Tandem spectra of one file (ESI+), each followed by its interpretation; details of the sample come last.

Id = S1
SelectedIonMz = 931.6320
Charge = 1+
209.135  4
227.148  6
319.245  17 <C24H31+>
337.256  37
338.258  13
412.286  100 <C26H38NO3+>
413.292  26
414.296  7
430.298  20 <C26H40NO4+>
431.299  6
Result: Ion formula C52H87N2O12+; adduct and structure open. Estimated probability 1.00. Eluted at 156 s.
Candidates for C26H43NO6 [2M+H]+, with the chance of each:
- 30% glycocholic acid, CC(CCC(=O)NCC(=O)O)C1CCC2C3C(O)CC4CC(O)CCC4(C)C3CC(O)C12C
- 70% not listed

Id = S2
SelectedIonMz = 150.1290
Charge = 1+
120.092  3
134.096  14 <C9H12N+>
135.104  79
136.115  3
150.130  100 <C10H16N+ precursor>
Result: Ion formula C10H16N+; adduct and structure open. Estimated probability 0.96. Eluted at 184 s.

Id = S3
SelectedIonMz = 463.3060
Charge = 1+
163.151  2
313.201  2
333.169  4 <C17H26NaO5+>
351.177  22 <C17H28NaO6+>
352.186  3
353.201  2
421.254  2 <C22H38NaO6+>
460.313  1
461.328  3
463.302  100 <C25H44NaO6+ precursor>
Result: C25H44NaO6+; most likely C25H44O6 as [M+Na]+. No structure assigned. Estimated probability 0.92. Eluted at 271 s.

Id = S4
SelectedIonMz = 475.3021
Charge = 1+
251.050  88
252.053  13
307.113  87 <C16H20O4P+>
308.113  16
363.173  100 <C20H28O4P+>
364.177  29
365.183  6
381.177  3
419.234  6 <C24H36O4P+>
473.353  3
Result: C28H44O4P+; most likely C28H43O4P as [M+H]+. No structure assigned. Estimated probability 0.90. Eluted at 278 s.
Candidates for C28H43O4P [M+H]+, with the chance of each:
- 30% bis(2,4-ditert-butylphenyl) hydrogen phosphate, CC(C)(C)c1ccc(OP(=O)(O)Oc2ccc(C(C)(C)C)cc2C(C)(C)C)c(C(C)(C)C)c1
- 7% bis(2,6-ditert-butylphenyl) hydrogen phosphate, CC(C)(C)c1cccc(C(C)(C)C)c1OP(=O)(O)Oc1c(C(C)(C)C)cccc1C(C)(C)C
- 4% CC(C)(C)CC(C)(C)c1ccc(OP(=O)(O)Oc2ccc(C(C)(C)CC(C)(C)C)cc2)cc1
- 3% bis(3,5-ditert-butylphenyl) hydrogen phosphate, CC(C)(C)c1cc(OP(=O)(O)Oc2cc(C(C)(C)C)cc(C(C)(C)C)c2)cc(C(C)(C)C)c1
- 56% not listed

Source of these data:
Acquired on: micrOTOF-Q II
Study design: A tomato plant grown in a garden was swabbed with ethyl acetate soaked swabs at stems, branches, leaves and surrounding soil.
Run type: blank
Dataset: Tomato Plant 3D Swabs with controls
